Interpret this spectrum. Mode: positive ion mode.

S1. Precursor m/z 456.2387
72.081 8 C4H10N+
89.059 3
98.060 4
111.080 2
181.122 6 C11H17O2+
182.154 100 C11H20NO+
190.026 1
205.049 32 C11H9O4+
205.072 1
275.092 3
276.123 15 C15H18NO4+
What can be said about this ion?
Ion formula probably C26H34NO6+. This ion alone may not settle the call. Observed at 630 s.

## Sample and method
Organism: Piper
Instrument: Orbitrap ID-X
Preparation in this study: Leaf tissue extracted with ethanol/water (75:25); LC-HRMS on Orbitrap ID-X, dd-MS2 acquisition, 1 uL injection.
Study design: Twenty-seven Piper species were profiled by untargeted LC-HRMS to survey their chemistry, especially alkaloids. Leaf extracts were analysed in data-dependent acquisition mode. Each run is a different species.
Extract: ethanol/water 75:25
Material: leaf
Method: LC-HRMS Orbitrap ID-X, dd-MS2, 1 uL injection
Project: Piper Plants LC-HRMS Screening
